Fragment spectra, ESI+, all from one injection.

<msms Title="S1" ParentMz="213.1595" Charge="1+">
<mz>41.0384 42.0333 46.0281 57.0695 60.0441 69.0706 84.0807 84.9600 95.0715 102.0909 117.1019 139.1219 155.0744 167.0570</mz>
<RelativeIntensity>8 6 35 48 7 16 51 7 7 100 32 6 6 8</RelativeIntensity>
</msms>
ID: The ion is C11H21N2O2+. Retention 249 s.

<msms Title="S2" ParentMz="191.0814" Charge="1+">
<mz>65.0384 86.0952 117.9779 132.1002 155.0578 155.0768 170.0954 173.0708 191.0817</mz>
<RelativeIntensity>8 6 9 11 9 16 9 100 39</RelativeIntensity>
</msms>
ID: Fragment formulas: 173.0708 C10H9N2O+, 65.0384 C5H5+. Ion C10H11N2O2+, likely [M+H]+ of C10H10N2O2; structure open. Retention 247 s.
Chance of each structure for C10H10N2O2 [M+H]+: Procodazole, O=C(O)CCc1nc2ccccc2[nH]1: 0.30; 2-[(1S)-1-hydroxyethyl]-1H-quinazolin-4-one, CC(O)c1nc(O)c2ccccc2n1: 0.09; something else: 0.61

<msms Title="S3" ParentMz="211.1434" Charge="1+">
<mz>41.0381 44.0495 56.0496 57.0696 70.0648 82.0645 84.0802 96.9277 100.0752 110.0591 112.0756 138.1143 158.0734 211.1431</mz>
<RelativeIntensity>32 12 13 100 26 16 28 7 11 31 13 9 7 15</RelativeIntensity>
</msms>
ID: Ion C11H19N2O2+, likely [M+H]+ of C11H18N2O2; structure open. Retention 253 s.
Chance of each structure for C11H18N2O2 [M+H]+: CC(C)CN1CC(=O)N2CCCC2C1=O: 0.07; CCCCN1CC(=O)N2CCCC2C1=O: 0.03; something else: 0.90

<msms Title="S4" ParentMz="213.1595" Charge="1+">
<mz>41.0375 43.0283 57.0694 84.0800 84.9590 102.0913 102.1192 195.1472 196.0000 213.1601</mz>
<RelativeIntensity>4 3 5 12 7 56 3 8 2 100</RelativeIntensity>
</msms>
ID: Ion C11H21N2O2+, likely [M+H]+ of C11H20N2O2; structure open. Retention 249 s.

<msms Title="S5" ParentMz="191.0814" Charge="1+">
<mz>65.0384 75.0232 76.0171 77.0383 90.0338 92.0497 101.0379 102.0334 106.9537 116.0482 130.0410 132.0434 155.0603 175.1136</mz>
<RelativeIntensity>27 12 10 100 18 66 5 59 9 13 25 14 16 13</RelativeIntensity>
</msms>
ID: Ion C10H11N2O2+, likely [M+H]+ of C10H10N2O2; structure open. Retention 247 s.
Chance of each structure for C10H10N2O2 [M+H]+: 2-[(1S)-1-hydroxyethyl]-1H-quinazolin-4-one, CC(O)c1nc(O)c2ccccc2n1: 0.42; 2-(2-hydroxyethyl)-3H-quinazolin-4-one, O=c1[nH]c(CCO)nc2ccccc12: 0.05; something else: 0.53

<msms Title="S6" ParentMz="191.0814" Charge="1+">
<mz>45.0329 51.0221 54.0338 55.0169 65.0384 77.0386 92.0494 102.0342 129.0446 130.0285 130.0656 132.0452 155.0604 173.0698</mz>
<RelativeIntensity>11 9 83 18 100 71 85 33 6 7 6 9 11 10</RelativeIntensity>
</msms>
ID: Formula C10H10N2O2, ion [M+H]+. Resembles 2-[(1S)-1-hydroxyethyl]-1H-quinazolin-4-one (c1(=O)nc(C(C)O)[nH]c2ccccc12) but not peak for peak; possibly an isomer. Retention 241 s.

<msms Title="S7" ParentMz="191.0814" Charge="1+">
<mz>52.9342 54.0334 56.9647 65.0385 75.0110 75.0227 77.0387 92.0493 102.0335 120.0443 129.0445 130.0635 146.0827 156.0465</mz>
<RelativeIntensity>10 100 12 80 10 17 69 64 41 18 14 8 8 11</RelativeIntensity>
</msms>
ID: C10H10N2O2, [M+H]+: 2-[(1S)-1-hydroxyethyl]-1H-quinazolin-4-one or an isomer (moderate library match). CC(O)c1nc(=O)c2ccccc2[nH]1. Retention 243 s.

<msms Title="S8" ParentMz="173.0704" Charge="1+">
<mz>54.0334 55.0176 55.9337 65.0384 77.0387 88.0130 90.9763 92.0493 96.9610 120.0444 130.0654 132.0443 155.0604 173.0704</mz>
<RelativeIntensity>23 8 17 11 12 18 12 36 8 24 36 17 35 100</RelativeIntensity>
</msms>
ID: The ion is C10H9N2O+. Likely class: Diazanaphthalenes. Retention 237 s.

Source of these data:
Organism or sample type: Aspergillus section Flavi
Instrument: Agilent Quadrupole Time-of-Flight LC/MS
Preparation in this study: Three-point inoculation on CYA, 7 days at 25 C in the dark; plugs extracted with isopropanol:ethyl acetate (1:3) with 1% formic acid, sonicated, dried, redissolved in methanol; Agilent QTOF LC-MS/MS, positive ESI.
Material: agar culture plugs
Medium: Czapek yeast agar (CYA)
Time: 7 days
Extract: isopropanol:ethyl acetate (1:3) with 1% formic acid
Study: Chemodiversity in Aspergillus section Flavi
